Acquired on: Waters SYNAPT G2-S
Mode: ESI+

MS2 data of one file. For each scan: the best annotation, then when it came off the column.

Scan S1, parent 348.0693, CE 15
136.0620 | 999 (C5H6N5+)
119.0354 | 78 (C5H3N4+)
204.8336 | 58
137.0668 | 43
ID: Likely formula C10H14N5O7P ([M+H]+, ion C10H15N5O7P+). Retention time: 3.9 min.

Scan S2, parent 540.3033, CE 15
481.2303 | 999 (C23H39NaO7P+ loss of C3H9N)
184.0735 | 453
104.1068 | 341 (C5H14NO+)
482.2348 | 243
540.3033 | 143 (C26H48NNaO7P+ (precursor))
146.9833 | 83 (C4H4O4P+)
125.0002 | 76
483.2405 | 57
ID: [M+Na]+ of LPC 18:3, C26H48NO7P. Retention time: 12.3 min.

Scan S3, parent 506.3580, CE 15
506.3583 | 999 (C26H53NO6P+ (precursor))
447.2859 | 162 (C23H44O6P+ loss of C3H9N)
163.0155 | 146 (C5H8O4P+)
125.0001 | 111 (C2H6O4P+)
367.3210 | 73
166.0632 | 56
336.3261 | 26
448.2899 | 24
184.0731 | 20 (C5H15NO4P+)
106.9895 | 20
ID: Tentative: LPC O-18:2 (C26H52NO6P, [M+H]+). Belongs to ether lysophosphatidylcholine. Retention time: 13.5 min.

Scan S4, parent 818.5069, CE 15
818.5071 | 999 (C44H78KNO8P+ (precursor))
759.4338 | 662 (C41H69KO8P+ loss of C3H9N)
184.0735 | 465
760.4371 | 303
761.4301 | 86
635.4427 | 78
761.4500 | 62 (C41H71KO8P+ loss of C3H7N)
637.4399 | 37
762.4364 | 34
124.9994 | 32
ID: [M+K]+ of PC 36:5, C44H78NO8P. This ion alone may not settle the call. Retention time: 15.5 min.

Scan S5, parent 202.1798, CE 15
102.0916 | 999 (C5H12NO+ loss of C6H12O)
158.1300 | 570
137.1178 | 224
112.1121 | 219 (C7H14N+ loss of C4H10O2)
103.0027 | 156
119.0837 | 151
142.8893 | 151
202.1812 | 146 (C11H24NO2+ (precursor))
128.0509 | 141
157.0794 | 136
ID: Composition C11H24NO2+; not identified further. Retention time: 1.5 min.
Ranked candidates for C11H23NO2 [M+H]+: 4-Hydroxy-1-(2-hydroxyethyl)-2,2,6,6-tetramethylpiperidine, CC1(C)CC(O)CC(C)(C)N1CCO 10%; none of these 90%

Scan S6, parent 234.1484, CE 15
148.0765 | 999 (C9H10NO+ loss of C5H10O)
216.1379 | 684 (C14H18NO+ loss of H2O)
173.0851 | 433
188.1060 | 430 (C12H14NO+ loss of C2H6O)
133.0528 | 400
172.0749 | 389 (C11H10NO+ loss of C3H10O)
234.1497 | 380 (C14H20NO2+ (precursor))
122.0613 | 376 (C7H8NO+ loss of C7H12O)
146.0600 | 375 (C9H8NO+ loss of C5H12O)
130.0671 | 306
ID: Composition C14H20NO2+; not identified further. Retention time: 7.2 min.

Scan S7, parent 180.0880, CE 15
135.0670 | 999 (C6H7N4+ loss of CH3NO)
163.0609 | 559 (C7H7N4O+ loss of NH3)
152.0578 | 421 (C5H6N5O+ loss of C2H4)
164.0573 | 387 (C6H6N5O+ loss of CH4)
134.0348 | 288 (C6H4N3O+ loss of CH6N2)
165.0678 | 282
121.0400 | 261 (C6H5N2O+ loss of CH5N3)
120.9512 | 204
164.0652 | 186
180.0877 | 173 (C7H10N5O+ (precursor))
ID: Likely formula C7H9N5O ([M+H]+, ion C7H10N5O+). Retention time: 3.9 min.

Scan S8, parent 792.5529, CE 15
184.0734 | 999 (C5H15NO4P+)
792.5533 | 143 (C45H79NO8P+ (precursor))
185.0764 | 64
125.0000 | 57 (C2H6O4P+)
ID: Composition C45H79NO8P+; not identified further. Retention time: 15.3 min.

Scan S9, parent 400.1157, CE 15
140.0166 | 999 (C6H6NOS+)
166.0320 | 297 (C8H8NOS+)
208.0414 | 268 (C10H10NO2S+ loss of C6H12N2O5)
317.0942 | 123
208.0467 | 103 (C6H10NO7+ loss of C10H12N2S)
182.0271 | 102 (C8H8NO2S+)
142.0126 | 101 (C5H4NO4+)
141.0198 | 88
149.0062 | 87 (C8H5OS+)
209.0453 | 79
ID: Likely formula C16H21N3O7S ([M+H]+, ion C16H22N3O7S+). Likely class: Carboxylic acids and derivatives. Retention time: 4.4 min.
Ranked candidates for C16H21N3O7S [M+H]+: CC(=O)Nc1ccc(O)c(SCC(NC(=O)CCC(N)C(=O)O)C(=O)O)c1 51%; none of these 49%

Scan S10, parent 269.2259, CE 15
143.0851 | 999 (C11H11+ loss of C9H18)
171.1172 | 829 (C13H15+ loss of C7H14)
119.0867 | 816 (C9H11+ loss of C11H18)
199.1468 | 798 (C15H19+ loss of C5H10)
145.1028 | 656
141.0701 | 623 (C11H9+ loss of C9H20)
105.0701 | 541 (C8H9+ loss of C12H20)
131.0847 | 527 (C10H11+ loss of C10H18)
147.1168 | 526 (C11H15+ loss of C9H14)
157.1004 | 525 (C12H13+ loss of C8H16)
ID: Composition C20H29+; not identified further. Retention time: 13.8 min.

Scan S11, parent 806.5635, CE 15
184.0737 | 999 (C5H15NO4P+)
806.5634 | 640 (C46H81NO8P+ (precursor))
623.4980 | 423
747.4905 | 257 (C43H72O8P+ loss of C3H9N)
624.5010 | 200
625.5129 | 109
748.4919 | 87
125.0001 | 81 (C2H6O4P+)
146.9824 | 75
185.0764 | 65
ID: Likely formula C46H80NO8P ([M+H]+, ion C46H81NO8P+). Likely class: Glycerophospholipids. Retention time: 13.3 min.

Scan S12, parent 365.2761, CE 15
307.2716 | 999 (C17H36N2NaO+ loss of C2H2O2)
240.2320 | 951 (C15H30NO+ loss of C4H8NNaO2)
262.2142 | 312 (C15H29NNaO+ loss of C4H9NO2)
365.2775 | 217 (C19H38N2NaO3+ (precursor))
241.2356 | 185
308.2749 | 167
126.0522 | 113 (C4H9NNaO2+)
282.9124 | 74
141.1407 | 54
243.0279 | 46
ID: Lauramidopropyl betaine, CCCCCCCCCCCC(=O)NCCC[N+](C)(C)CC(=O)[O-] or a close isomer (C19H38N2O3, [M+Na]+). Likely class: Carboxylic acids and derivatives. Retention time: 11.5 min.
Ranked candidates for C19H38N2O3 [M+Na]+: Lauramidopropyl betaine, CCCCCCCCCCCC(=O)NCCC[N+](C)(C)CC(=O)[O-] 96%; none of these 4%

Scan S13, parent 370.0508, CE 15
136.0608 | 999
158.0433 | 635
136.0645 | 412
250.0909 | 334 (C8H13N5NaO3+ loss of C2HO4P)
120.9667 | 214
137.0656 | 119
273.9528 | 90
196.1423 | 77
251.0203 | 74 (C8H9N2NaO4P+ loss of C2H5N3O3)
152.9008 | 72
ID: Composition C10H14N5NaO7P+; not identified further. Retention time: 1.2 min.

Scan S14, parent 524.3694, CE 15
184.0736 | 999 (C5H15NO4P+)
125.0000 | 106 (C2H6O4P+)
185.0765 | 47
ID: Composition C26H55NO7P+; not identified further. Likely class: Glycerophospholipids. Retention time: 13.4 min.

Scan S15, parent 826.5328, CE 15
826.5319 | 999 (C46H78NNaO8P+ (precursor))
643.4667 | 940
767.4590 | 452 (C43H69NaO8P+ loss of C3H9N)
644.4699 | 439
768.4615 | 240 (C42H68NNaO8P+ loss of C4H10)
184.0733 | 219
645.4741 | 124
621.4850 | 86
769.4666 | 85
146.9821 | 68 (C2H5NaO4P+)
ID: Likely formula C46H78NO8P ([M+Na]+, ion C46H78NNaO8P+). Likely class: Glycerophospholipids. Retention time: 14.4 min.

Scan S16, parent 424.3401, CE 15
424.3403 | 999 (C25H46NO4+ (precursor))
144.1020 | 113 (C7H14NO2+)
119.0855 | 23 (C9H11+)
133.1010 | 18 (C10H13+)
107.0853 | 17 (C8H11+)
105.0700 | 17 (C8H9+)
263.2355 | 16 (C18H31O+ loss of C7H15NO3)
109.1016 | 16 (C8H13+)
147.1168 | 16 (C11H15+)
245.2281 | 13 (C18H29+ loss of C7H17NO4)
ID: Composition C25H46NO4+; not identified further. Likely class: Fatty Acyls. Retention time: 12.3 min.

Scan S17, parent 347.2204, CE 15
121.0651 | 999 (C8H9O+)
105.0706 | 819
145.1012 | 690 (C11H13+)
119.0856 | 597 (C9H11+)
131.0851 | 563 (C10H11+)
143.0849 | 556 (C11H11+)
117.0696 | 545 (C9H9+)
157.1004 | 510 (C12H13+ loss of C9H18O4)
169.1011 | 509 (C13H13+ loss of C8H18O4)
123.0805 | 494 (C8H11O+)
ID: Tentative: Corticosterone (C21H30O4, [M+H]+), CC12CCC(=O)C=C1CCC1C2C(O)CC2(C)C(C(=O)CO)CCC12, or a close isomer. Retention time: 11.0 min.

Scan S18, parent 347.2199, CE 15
173.0953 | 999 (C12H13O+ loss of C9H18O3)
347.2207 | 641 (C21H31O4+ (precursor))
105.0704 | 571 (C8H9+)
131.0851 | 524 (C10H11+)
102.9938 | 405
155.0869 | 352 (C12H11+ loss of C9H20O4)
143.0853 | 328 (C11H11+)
121.0660 | 316 (C8H9O+)
142.0782 | 314
163.1128 | 292 (C11H15O+ loss of C10H16O3)
ID: Composition C21H31O4+; not identified further. Retention time: 10.5 min.

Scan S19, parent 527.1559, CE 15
527.1556 | 999 (C18H32NaO16+ (precursor))
365.1068 | 184
347.0913 | 84
366.1059 | 39
467.1308 | 36
425.6812 | 27
509.1462 | 26 (C18H30NaO15+ loss of H2O)
203.0554 | 18 (C8H11O6+)
443.2006 | 18
393.6791 | 18
ID: Composition C18H32NaO16+; not identified further. Retention time: 2.4 min.

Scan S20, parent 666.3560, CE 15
461.2620 | 999
666.3577 | 625 (C29H58NNaO12P+ (precursor))
630.3349 | 450
443.2516 | 317
341.3044 | 278 (C21H41O3+)
462.2658 | 230
184.0735 | 218
290.0392 | 206 (C8H14NNaO7P+)
228.0845 | 114 (C8H15NNaO5+)
631.3336 | 97
ID: Likely formula C29H58NO12P ([M+Na]+, ion C29H58NNaO12P+). Likely class: Glycerophospholipids. Retention time: 13.3 min.
Ranked candidates for C29H58NO12P [M+Na]+: CCCCCCCCCCCCCCCCCC(=O)OCC(O)COP(=O)(O)OCCNCC1(O)OCC(O)C(O)C1O 11%; CCCCCCCCCCCCCCCCCC(=O)OCC(O)COP(=O)(O)OCCNC1OC(CO)C(O)C(O)C1O (in silico) 5%; CCCCCCCCCCCCCCCCCC(=O)OC(CO)COP(=O)(O)OCCNCC1(O)OCC(O)C(O)C1O 4%; none of these 80%

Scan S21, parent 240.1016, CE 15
240.1019 | 999 (C15H14NO2+ (precursor))
196.1121 | 128 (C14H14N+ loss of CO2)
212.1078 | 122 (C14H14NO+ loss of CO)
157.0658 | 115 (C11H9O+ loss of C4H5NO)
167.0725 | 72
212.0710 | 61 (C13H10NO2+ loss of C2H4)
128.0612 | 55
129.0682 | 49
168.0791 | 43
213.0758 | 41
ID: Best ion formula, uncertain: C15H14NO2+. Retention time: 3.6 min.

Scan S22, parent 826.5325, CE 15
184.0733 | 999
826.5320 | 677 (C46H78NNaO8P+ (precursor))
643.4656 | 609
644.4703 | 329
767.4562 | 231 (C43H69NaO8P+ loss of C3H9N)
645.4861 | 176
645.4723 | 111
767.4741 | 87
125.0003 | 85
146.9815 | 80 (C2H5NaO4P+)
ID: Composition C46H78NNaO8P+; not identified further. Likely class: Glycerophospholipids. This ion alone may not settle the call. Retention time: 15.1 min.

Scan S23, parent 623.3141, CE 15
623.3140 | 999 (C27H53NaO12P+ (precursor))
443.2515 | 476 (C21H41NaO6P+ loss of C6H12O6)
341.3041 | 410 (C21H41O3+)
283.0187 | 381 (C6H13NaO9P+)
265.0079 | 156 (C6H11NaO8P+)
444.2549 | 116
461.2625 | 114 (C21H43NaO7P+ loss of C6H10O5)
342.3079 | 95
203.0525 | 61 (C6H12NaO6+)
605.3049 | 51 (C27H51NaO11P+ loss of H2O)
ID: [M+Na]+ of LPI 18:0, C27H53O12P. Retention time: 15.5 min.

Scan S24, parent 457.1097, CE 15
243.0875 | 999
359.1342 | 896 (C17H19N4O5+ loss of H3PO4)
439.1002 | 639 (C17H20N4O8P+ loss of H2O)
172.0871 | 556 (C10H10N3+)
198.0666 | 417
421.0891 | 170 (C17H18N4O7P+ loss of 2 H2O)
341.1276 | 156 (C15H22N2O5P+ loss of C2N2O4)
457.1115 | 147 (C17H22N4O9P+ (precursor))
396.0869 | 142
440.1007 | 136
ID: Likely formula C17H21N4O9P ([M+H]+, ion C17H22N4O9P+). Likely class: Pteridines and derivatives. Retention time: 6.2 min.
Ranked candidates for C17H21N4O9P [M+H]+: flavin mononucleotide, Cc1cc2nc3c(O)nc(=O)nc-3n(CC(O)C(O)C(O)COP(=O)(O)O)c2cc1C 29%; Cc1cc2nc3c(=O)[nH]c(=O)nc-3n(CC(O)C(O)C(CO)OP(=O)(O)O)c2cc1C 6%; Cc1ccc2c(nc3c(=O)[nH]c(=O)nc-3n2CC(O)C(O)C(O)COP(=O)(O)O)c1C 6%; Cc1cc2nc3c(=O)[nH]c(=O)nc-3n(CC(O)C(OP(=O)(O)O)C(O)CO)c2cc1C 6%; Cc1cc2nc3c(=O)n(P(=O)(O)O)c(=O)nc-3n(CC(O)C(O)C(O)CO)c2cc1C 5%; none of these 48%

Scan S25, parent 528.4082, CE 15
133.0863 | 999 (C6H13O3+)
511.3816 | 899 (C26H55O9+ loss of NH3)
313.2735 | 686
471.2459 | 674
387.2901 | 555
177.1129 | 489 (C8H17O4+)
371.2249 | 322 (C16H35O9+ loss of C10H23N)
528.4106 | 204 (C26H58NO9+ (precursor))
104.1067 | 166
512.3839 | 151
ID: Likely formula C26H54O9 ([M+NH4]+, ion C26H58NO9+). Retention time: 12.7 min.
Ranked candidates for C26H54O9 [M+NH4]+: CCCCCCCCCCOCCOCCOCCOCCOCCOCCOCCOCCO 45%; CC(C)CCCCCCCOCCOCCOCCOCCOCCOCCOCCOCCO 3%; none of these 52%

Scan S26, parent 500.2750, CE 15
359.2577 | 999 (C23H35O3+ loss of C2H8NO4P)
328.2633 | 618 (C22H34NO+ loss of C3H9O6P)
119.0856 | 371 (C9H11+)
131.0845 | 330 (C10H11+)
117.0705 | 324 (C9H9+)
360.2606 | 303
145.1017 | 267 (C11H13+)
105.0697 | 238 (C8H9+)
129.0709 | 206 (C10H9+)
131.0888 | 188
ID: Composition C25H43NO7P+; not identified further. Retention time: 12.2 min.

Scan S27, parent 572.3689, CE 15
184.0727 | 999 (C5H15NO4P+)
104.1070 | 413 (C5H14NO+)
387.2905 | 327 (C25H39O3+ loss of C5H16NO4P)
386.2721 | 285
119.0852 | 259 (C9H11+)
172.1210 | 225
143.0872 | 211
159.1171 | 187 (C12H15+)
572.3620 | 179
387.2774 | 165
ID: [M+H]+ of LPC 22:4, C30H54NO7P (rule-based lipid annotation). Double-bond position and branching are not determined. Retention time: 13.1 min.

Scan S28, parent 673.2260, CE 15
138.0552 | 999 (C7H8NO2+)
168.0658 | 179 (C8H10NO3+)
121.0280 | 166 (C7H5O2+)
204.0866 | 159 (C8H14NO5+)
290.0867 | 158 (C11H16NO8+)
197.0441 | 111 (C9H9O5+)
126.0548 | 109 (C6H8NO2+)
366.1339 | 104
186.0765 | 79 (C8H12NO4+)
139.0581 | 69
ID: Level 3: related to the [M+H-H2O]+ ion of 6'-SLN, CC(=O)NC1C(O)OC(CO)C(OC2OC(COC3(C(=O)O)CC(O)C(NC(C)=O)C(C(O)C(O)CO)O3)C(O)C(O)C2O)C1O, with +O (+15.9949 Da). Ion formula C25H41N2O19+. Reads as an extra oxygen (hydroxylated or oxidized form). The link is tentative. Retention time: 11.0 min.

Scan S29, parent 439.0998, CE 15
439.1024 | 999 (C17H20N4O8P+ (precursor))
243.0872 | 646
396.0944 | 554 (C16H19N3O7P+ loss of HNCO)
198.0651 | 463
341.1225 | 461 (C17H17N4O4+ loss of H3PO4)
172.0868 | 459 (C10H10N3+)
421.0872 | 384
359.1357 | 366 (C17H19N4O5+ loss of HPO3)
342.1261 | 216
221.9885 | 197
ID: Likely formula C17H19N4O8P ([M+H]+, ion C17H20N4O8P+). Retention time: 4.3 min.
Ranked candidates for C17H19N4O8P [M+H]+: Cc1cc2nc3c(O)nc(=O)nc-3n(CC(O)C(O)C3COP(=O)(O)O3)c2cc1C 10%; Cc1cc2nc3c(=O)[nH]c(=O)nc-3n(CC(O)C3OP(=O)(O)OCC3O)c2cc1C (in silico) 3%; Cc1cc2nc3c(=O)[nH]c(=O)nc-3n(C=CC(O)C(O)COP(=O)(O)O)c2cc1C (in silico) 3%; none of these 84%

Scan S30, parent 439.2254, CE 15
379.1947 | 999 (C16H28N4NaO5+ loss of CH4N2O)
243.0863 | 603 (C11H15O6+ loss of C6H17N6Na)
396.0921 | 511
341.1230 | 483
421.0858 | 376
421.2155 | 304 (C17H30N6NaO5+ loss of H2O)
172.0861 | 294 (C10H10N3+)
439.2275 | 290 (C17H32N6NaO6+ (precursor))
361.1853 | 276
198.0667 | 275 (C11H8N3O+)
ID: Likely formula C17H32N6O6 ([M+Na]+, ion C17H32N6NaO6+). Likely class: Polypeptides. This ion alone may not settle the call. Retention time: 4.6 min.

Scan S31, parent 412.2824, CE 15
119.0862 | 999 (C9H11+)
159.1183 | 665
185.1324 | 573 (C14H17+)
143.0857 | 403 (C11H11+)
213.1611 | 386
107.0850 | 382 (C8H11+)
197.1310 | 377 (C15H17+)
147.1163 | 354 (C11H15+)
209.1350 | 339
145.1036 | 331
ID: Composition C26H38NO3+; not identified further. This ion alone may not settle the call. Retention time: 11.1 min.

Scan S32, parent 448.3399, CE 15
448.3403 | 999 (C27H46NO4+ (precursor))
144.1019 | 87 (C7H14NO2+)
105.0697 | 44 (C8H9+)
133.1011 | 38 (C10H13+)
119.0858 | 37 (C9H11+)
121.1012 | 35 (C9H13+)
147.1167 | 31 (C11H15+)
107.0856 | 31 (C8H11+)
145.1024 | 27
131.0851 | 26 (C10H11+)
ID: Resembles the [M+H]+ spectrum of FA 20:4 amide of gamma-aminobutyric acid (m/z 390.3003); the precursor differs by +C3H6O. Ion C27H46NO4+, neutral C27H45NO4. The scaffold is a hypothesis. Retention time: 12.3 min.

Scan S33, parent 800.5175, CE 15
617.4512 | 999
800.5172 | 988 (C44H76NNaO8P+ (precursor))
184.0732 | 940
741.4434 | 533 (C41H67NaO8P+ loss of C3H9N)
618.4540 | 417
619.4647 | 295
742.4451 | 216
743.4552 | 168
146.9823 | 106 (C2H5NaO4P+)
620.4684 | 78
ID: Composition C44H76NNaO8P+; not identified further. Likely class: Glycerophospholipids. Retention time: 14.3 min.

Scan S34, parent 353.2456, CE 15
105.0701 | 999 (C8H9+)
145.1022 | 837 (C11H13+)
119.0857 | 639 (C9H11+)
239.1798 | 633 (C18H23+ loss of C6H10O2)
143.0859 | 579 (C11H11+)
199.1482 | 529 (C15H19+ loss of C9H14O2)
133.1015 | 462 (C10H13+)
157.0996 | 459
131.0862 | 438 (C10H11+)
142.0766 | 341
ID: Composition C24H33O2+; not identified further. Retention time: 11.5 min.

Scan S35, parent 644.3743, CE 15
341.3043 | 999 (C21H41O3+)
560.3322 | 321
188.0918 | 237 (C8H14NO4+)
342.3077 | 206
542.3214 | 195
561.3354 | 96
122.0598 | 85 (C7H8NO+)
140.0707 | 73 (C7H10NO2+)
220.0372 | 66 (C7H11NO5P+)
543.3251 | 57
ID: Likely formula C29H58NO12P ([M+H]+, ion C29H59NO12P+). Likely class: Glycerophospholipids. Retention time: 13.3 min.
Ranked candidates for C29H58NO12P [M+H]+: CCCCCCCCCCCCCCCCCC(=O)OCC(O)COP(=O)(O)OCCNCC1(O)OCC(O)C(O)C1O 32%; CCCCCCCCCCCCCCCCCC(=O)OC(CO)COP(=O)(O)OCCNCC1(O)OCC(O)C(O)C1O 17%; none of these 51%

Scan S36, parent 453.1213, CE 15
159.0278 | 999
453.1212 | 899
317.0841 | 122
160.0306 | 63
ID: Likely formula C16H22N4O10 ([M+Na]+, ion C16H22N4NaO10+). Retention time: 3.2 min.
